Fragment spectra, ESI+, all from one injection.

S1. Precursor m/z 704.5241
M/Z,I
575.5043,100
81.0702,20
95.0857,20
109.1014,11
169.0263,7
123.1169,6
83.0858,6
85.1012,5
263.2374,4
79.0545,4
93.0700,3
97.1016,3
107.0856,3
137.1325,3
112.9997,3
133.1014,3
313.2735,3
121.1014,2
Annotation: Composition C38H75NO8P+; not identified further. Eluted at 390 s.

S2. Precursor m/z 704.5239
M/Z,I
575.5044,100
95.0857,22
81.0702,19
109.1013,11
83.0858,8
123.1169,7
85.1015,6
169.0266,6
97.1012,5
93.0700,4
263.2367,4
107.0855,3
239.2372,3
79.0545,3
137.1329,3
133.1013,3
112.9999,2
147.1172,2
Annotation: Fragment formulas: 575.5044 C37H67O4+, 95.0857 C7H11+. Composition C38H75NO8P+; not identified further. Eluted at 374 s.

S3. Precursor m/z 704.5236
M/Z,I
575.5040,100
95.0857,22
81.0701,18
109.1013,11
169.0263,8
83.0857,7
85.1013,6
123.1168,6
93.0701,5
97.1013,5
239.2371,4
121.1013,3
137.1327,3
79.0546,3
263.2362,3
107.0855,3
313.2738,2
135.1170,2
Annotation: Fragment formulas: 575.5040 C37H67O4+, 95.0857 C7H11+. Composition C38H75NO8P+; not identified further. Likely class: Glycerophospholipids. Eluted at 405 s.

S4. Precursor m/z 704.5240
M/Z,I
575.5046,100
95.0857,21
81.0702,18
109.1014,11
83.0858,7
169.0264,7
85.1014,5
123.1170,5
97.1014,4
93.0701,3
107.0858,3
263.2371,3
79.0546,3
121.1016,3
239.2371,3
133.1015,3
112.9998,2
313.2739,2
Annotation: Fragments: 575.5046 C37H67O4+, 109.1014 C8H13+, 95.0857 C7H11+, 81.0702 C6H9+. Composition C38H75NO8P+; not identified further. Eluted at 346 s.

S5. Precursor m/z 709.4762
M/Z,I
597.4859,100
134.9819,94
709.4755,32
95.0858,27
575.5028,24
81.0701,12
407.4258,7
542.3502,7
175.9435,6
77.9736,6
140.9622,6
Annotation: Peaks explained: 407.4258 C28H55O+, 134.9819 CH5NaO4P+, 95.0858 C7H11+, 81.0701 C6H9+. Ion C38H71NaO8P+, likely [M+Na]+ of C38H71O8P; structure open. Eluted at 401 s.
Structure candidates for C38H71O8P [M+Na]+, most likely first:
- CCCCCC=CCC=CCCCCCCCC(=O)OC(COC(=O)CCCCCCCCCCCCCCC)COP(=O)(O)OC (0.30)
- CCCCCC=CCC=CCCCCCCCC(=O)OCC(COP(=O)(O)OC)OC(=O)CCCCCCCCCCCCCCC (in silico) (0.05)
- CCCCCCC=CCC=CCCCCCCCC(=O)OC(COC(=O)CCCCCCCCCCCCCC)COP(=O)(O)OC (0.04)
- CCCCCC=CCC=CCCCCCCCCCC(=O)OC(COC(=O)CCCCCCCCCCCCC)COP(=O)(O)OC (0.03)
- something else (0.58)

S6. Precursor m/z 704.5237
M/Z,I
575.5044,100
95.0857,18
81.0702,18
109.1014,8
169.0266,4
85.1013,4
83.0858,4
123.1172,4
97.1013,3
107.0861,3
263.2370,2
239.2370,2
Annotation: Composition C38H75NO8P+; not identified further. Eluted at 369 s.

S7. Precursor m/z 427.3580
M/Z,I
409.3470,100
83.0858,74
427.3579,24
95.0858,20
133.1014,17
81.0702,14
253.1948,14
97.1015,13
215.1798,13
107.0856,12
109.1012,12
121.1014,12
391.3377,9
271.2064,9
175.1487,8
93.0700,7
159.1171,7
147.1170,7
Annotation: Composition C29H47O2+; not identified further. Likely class: Steroids and steroid derivatives. Eluted at 337 s.

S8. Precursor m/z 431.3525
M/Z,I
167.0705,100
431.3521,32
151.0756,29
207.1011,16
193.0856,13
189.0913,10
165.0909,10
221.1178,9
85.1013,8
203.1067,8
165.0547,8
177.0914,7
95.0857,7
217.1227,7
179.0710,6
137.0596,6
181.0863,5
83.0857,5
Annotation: Fragment formulas: 207.1011 C12H15O3+, 193.0856 C11H13O3+, 189.0913 C12H13O2+, 167.0705 C9H11O3+, 165.0909 C10H13O2+, 151.0756 C9H11O2+. Composition C28H47O3+; not identified further. Eluted at 403 s.

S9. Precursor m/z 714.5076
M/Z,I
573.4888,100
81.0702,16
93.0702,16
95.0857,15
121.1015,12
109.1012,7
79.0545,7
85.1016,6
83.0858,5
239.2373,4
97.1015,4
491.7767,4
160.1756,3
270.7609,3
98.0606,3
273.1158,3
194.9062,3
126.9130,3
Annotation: Assigned ions: 573.4888 C37H65O4+, 93.0702 C7H9+, 81.0702 C6H9+. Fragments are those of a phosphatidylethanolamine. Mass fits PE 34:3, C39H72NO8P, as [M+H]+. Eluted at 363 s.

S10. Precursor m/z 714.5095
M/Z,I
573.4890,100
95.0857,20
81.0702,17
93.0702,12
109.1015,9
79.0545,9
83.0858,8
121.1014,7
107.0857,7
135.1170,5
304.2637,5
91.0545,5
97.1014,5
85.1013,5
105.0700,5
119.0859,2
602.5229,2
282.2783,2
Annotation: Fragment formulas: 573.4890 C37H65O4+, 109.1015 C8H13+, 95.0857 C7H11+, 93.0702 C7H9+, 81.0702 C6H9+, 79.0545 C6H7+. Fragments are those of a phosphatidylethanolamine. Mass fits PE 34:3, C39H72NO8P, as [M+H]+. Eluted at 339 s.

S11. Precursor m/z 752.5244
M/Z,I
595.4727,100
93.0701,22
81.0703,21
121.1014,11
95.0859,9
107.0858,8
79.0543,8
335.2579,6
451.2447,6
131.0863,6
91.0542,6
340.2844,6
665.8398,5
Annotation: Composition C42H75NO8P+; not identified further. Eluted at 370 s.

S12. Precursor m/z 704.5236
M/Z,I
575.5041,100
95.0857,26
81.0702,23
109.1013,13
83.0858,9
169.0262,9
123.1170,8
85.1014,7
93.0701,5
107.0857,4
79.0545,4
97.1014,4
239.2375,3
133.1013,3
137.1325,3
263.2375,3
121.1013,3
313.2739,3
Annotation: Main product ions: 575.5041 C37H67O4+, 95.0857 C7H11+. Composition C38H75NO8P+; not identified further. Likely class: Glycerophospholipids. Eluted at 384 s.

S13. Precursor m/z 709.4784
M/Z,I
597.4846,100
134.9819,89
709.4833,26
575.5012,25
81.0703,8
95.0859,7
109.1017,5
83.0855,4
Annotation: Fragments: 575.5012 C35H68NaO4+, 134.9819 CH5NaO4P+, 109.1017 C8H13+, 95.0859 C7H11+, 81.0703 C6H9+. Ion C38H71NaO8P+, likely [M+Na]+ of C38H71O8P; structure open. Likely class: Glycerophospholipids. Eluted at 396 s.
Structure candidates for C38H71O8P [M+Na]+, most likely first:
- CCCCCC=CCC=CCCCCCCCC(=O)OC(COC(=O)CCCCCCCCCCCCCCC)COP(=O)(O)OC (0.30)
- CCCCCC=CCC=CCCCCCCCC(=O)OCC(COP(=O)(O)OC)OC(=O)CCCCCCCCCCCCCCC (in silico) (0.05)
- CCCCCCC=CCC=CCCCCCCCC(=O)OC(COC(=O)CCCCCCCCCCCCCC)COP(=O)(O)OC (0.04)
- CCCCCC=CCC=CCCCCCCCCCC(=O)OC(COC(=O)CCCCCCCCCCCCC)COP(=O)(O)OC (0.03)
- something else (0.58)

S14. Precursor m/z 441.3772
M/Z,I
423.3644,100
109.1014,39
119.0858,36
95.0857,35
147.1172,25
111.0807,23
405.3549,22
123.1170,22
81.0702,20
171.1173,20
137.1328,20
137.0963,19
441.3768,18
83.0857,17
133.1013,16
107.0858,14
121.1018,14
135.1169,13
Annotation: Assigned ions: 423.3644 C27H51OS+, 147.1172 C11H15+, 119.0858 C9H11+, 111.0807 C7H11O+, 109.1014 C8H13+, 95.0857 C7H11+. Ion C27H53O2S+; neutral C27H52O2S, RDBE 2; structure open. Eluted at 341 s.

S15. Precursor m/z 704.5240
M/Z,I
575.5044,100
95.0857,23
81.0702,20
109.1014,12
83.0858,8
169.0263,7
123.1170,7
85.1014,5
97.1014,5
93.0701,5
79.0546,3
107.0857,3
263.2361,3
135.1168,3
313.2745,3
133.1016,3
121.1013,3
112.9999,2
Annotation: Fragment formulas: 575.5044 C37H67O4+, 109.1014 C8H13+, 95.0857 C7H11+, 81.0702 C6H9+. Composition C38H75NO8P+; not identified further. Eluted at 351 s.

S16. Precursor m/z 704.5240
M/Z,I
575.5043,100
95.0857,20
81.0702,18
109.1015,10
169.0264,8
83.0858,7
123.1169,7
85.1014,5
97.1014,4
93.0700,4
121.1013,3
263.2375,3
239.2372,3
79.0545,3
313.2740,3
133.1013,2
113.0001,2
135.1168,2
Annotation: Composition C38H75NO8P+; not identified further. Likely class: Glycerophospholipids. Eluted at 362 s.

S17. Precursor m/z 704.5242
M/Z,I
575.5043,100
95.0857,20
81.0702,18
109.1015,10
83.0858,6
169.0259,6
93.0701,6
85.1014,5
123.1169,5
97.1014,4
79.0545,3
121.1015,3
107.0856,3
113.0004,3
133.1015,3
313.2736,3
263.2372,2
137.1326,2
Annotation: Composition C38H75NO8P+; not identified further. Eluted at 357 s.

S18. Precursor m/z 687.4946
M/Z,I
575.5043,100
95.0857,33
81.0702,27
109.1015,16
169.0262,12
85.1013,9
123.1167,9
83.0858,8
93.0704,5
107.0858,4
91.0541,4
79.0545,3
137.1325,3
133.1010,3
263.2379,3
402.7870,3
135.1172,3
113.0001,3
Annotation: Ion C38H72O8P+, likely [M+H]+ of C38H71O8P; structure open. Eluted at 340 s.
Structure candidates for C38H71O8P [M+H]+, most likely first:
- CCCCCC=CCC=CCCCCCCCC(=O)OC(COC(=O)CCCCCCCCCCCCCCC)COP(=O)(O)OC (0.30)
- CCCCCC=CCC=CCCCCCCCC(=O)OCC(COP(=O)(O)OC)OC(=O)CCCCCCCCCCCCCCC (in silico) (0.05)
- something else (0.65)

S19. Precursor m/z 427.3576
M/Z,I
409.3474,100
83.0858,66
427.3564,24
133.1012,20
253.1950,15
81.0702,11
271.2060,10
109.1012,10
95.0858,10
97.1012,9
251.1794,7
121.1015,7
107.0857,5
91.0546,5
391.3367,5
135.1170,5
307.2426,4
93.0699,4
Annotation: Ion C29H47O2+, likely [M+H]+ of C29H46O2; structure open. Eluted at 358 s.

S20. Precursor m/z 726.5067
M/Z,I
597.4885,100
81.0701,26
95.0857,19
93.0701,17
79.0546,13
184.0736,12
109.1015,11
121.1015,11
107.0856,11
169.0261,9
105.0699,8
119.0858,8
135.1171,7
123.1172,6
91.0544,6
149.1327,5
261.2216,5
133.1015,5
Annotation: Composition C40H73NO8P+; not identified further. Eluted at 335 s.

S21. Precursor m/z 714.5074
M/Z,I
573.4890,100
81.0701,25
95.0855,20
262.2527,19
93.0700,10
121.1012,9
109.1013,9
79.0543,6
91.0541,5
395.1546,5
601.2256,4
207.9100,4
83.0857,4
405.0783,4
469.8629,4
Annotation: Fragments are those of a phosphatidylethanolamine. Mass fits PE 34:3, C39H72NO8P, as [M+H]+. Eluted at 401 s.

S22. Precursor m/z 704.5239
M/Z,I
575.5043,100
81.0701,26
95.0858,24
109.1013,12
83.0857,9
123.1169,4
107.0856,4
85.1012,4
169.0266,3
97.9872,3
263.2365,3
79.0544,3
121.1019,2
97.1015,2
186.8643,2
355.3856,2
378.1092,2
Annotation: Composition C38H75NO8P+; not identified further. Likely class: Glycerophospholipids. Eluted at 379 s.

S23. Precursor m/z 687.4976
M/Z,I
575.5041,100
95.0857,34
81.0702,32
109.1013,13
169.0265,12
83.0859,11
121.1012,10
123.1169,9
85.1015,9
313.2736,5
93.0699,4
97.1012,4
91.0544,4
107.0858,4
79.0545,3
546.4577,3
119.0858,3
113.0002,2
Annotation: Ion C38H72O8P+, likely [M+H]+ of C38H71O8P; structure open. Likely class: Glycerophospholipids. Eluted at 338 s.
Structure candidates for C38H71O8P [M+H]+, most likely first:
- CCCCCC=CCC=CCCCCCCCC(=O)OC(COC(=O)CCCCCCCCCCCCCCC)COP(=O)(O)OC (0.30)
- CCCCCC=CCC=CCCCCCCCC(=O)OCC(COP(=O)(O)OC)OC(=O)CCCCCCCCCCCCCCC (in silico) (0.05)
- something else (0.65)

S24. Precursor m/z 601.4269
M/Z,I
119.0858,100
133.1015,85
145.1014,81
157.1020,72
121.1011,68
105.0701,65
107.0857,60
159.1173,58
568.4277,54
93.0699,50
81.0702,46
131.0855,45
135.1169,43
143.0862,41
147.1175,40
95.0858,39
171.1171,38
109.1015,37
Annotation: Composition C40H57O4+; not identified further. Eluted at 358 s.

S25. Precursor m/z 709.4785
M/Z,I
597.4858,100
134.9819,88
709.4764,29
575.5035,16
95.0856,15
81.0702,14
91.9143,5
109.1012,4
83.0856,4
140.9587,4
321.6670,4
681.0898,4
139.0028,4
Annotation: Ion C38H71NaO8P+, likely [M+Na]+ of C38H71O8P; structure open. Likely class: Glycerophospholipids. Eluted at 402 s.
Structure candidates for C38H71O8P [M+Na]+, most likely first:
- CCCCCC=CCC=CCCCCCCCC(=O)OC(COC(=O)CCCCCCCCCCCCCCC)COP(=O)(O)OC (0.30)
- CCCCCC=CCC=CCCCCCCCC(=O)OCC(COP(=O)(O)OC)OC(=O)CCCCCCCCCCCCCCC (in silico) (0.05)
- CCCCCCC=CCC=CCCCCCCCC(=O)OC(COC(=O)CCCCCCCCCCCCCC)COP(=O)(O)OC (0.04)
- CCCCCC=CCC=CCCCCCCCCCC(=O)OC(COC(=O)CCCCCCCCCCCCC)COP(=O)(O)OC (0.03)
- something else (0.58)

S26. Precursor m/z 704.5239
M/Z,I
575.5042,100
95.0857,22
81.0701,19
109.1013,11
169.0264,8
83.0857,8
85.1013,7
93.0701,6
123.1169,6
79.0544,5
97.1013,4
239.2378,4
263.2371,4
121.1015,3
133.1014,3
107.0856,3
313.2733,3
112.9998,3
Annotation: Composition C38H75NO8P+; not identified further. Eluted at 395 s.

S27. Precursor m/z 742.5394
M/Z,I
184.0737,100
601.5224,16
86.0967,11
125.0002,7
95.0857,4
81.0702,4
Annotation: Assigned ions: 601.5224 C39H69O4+, 184.0737 C5H15NO4P+, 125.0002 C2H6O4P+, 86.0967 C5H12N+. Composition C41H77NO8P+; not identified further. Eluted at 336 s.

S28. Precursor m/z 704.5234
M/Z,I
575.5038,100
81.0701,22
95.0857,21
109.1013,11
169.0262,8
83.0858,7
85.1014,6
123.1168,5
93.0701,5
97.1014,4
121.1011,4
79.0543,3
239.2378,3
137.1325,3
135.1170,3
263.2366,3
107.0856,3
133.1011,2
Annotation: Composition C38H75NO8P+; not identified further. Likely class: Glycerophospholipids. Eluted at 400 s.

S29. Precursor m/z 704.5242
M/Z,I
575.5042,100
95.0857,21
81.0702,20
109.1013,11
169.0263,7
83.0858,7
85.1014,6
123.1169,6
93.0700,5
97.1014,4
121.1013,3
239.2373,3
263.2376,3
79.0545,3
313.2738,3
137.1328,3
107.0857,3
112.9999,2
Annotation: Composition C38H75NO8P+; not identified further. Eluted at 340 s.

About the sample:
Sample origin: Cucumis melo
Mass spectrometer: Q Exactive
Study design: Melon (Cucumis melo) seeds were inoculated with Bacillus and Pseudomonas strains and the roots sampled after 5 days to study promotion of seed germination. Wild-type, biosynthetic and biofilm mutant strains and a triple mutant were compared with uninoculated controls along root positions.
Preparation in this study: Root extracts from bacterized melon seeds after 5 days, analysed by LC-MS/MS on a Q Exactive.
Material: seed root
Treatment: uninoculated control
Time: 5 days
Setting: root position: inicio
Title: Bacterized roots 3
Tags: bacterial interactions
MassIVE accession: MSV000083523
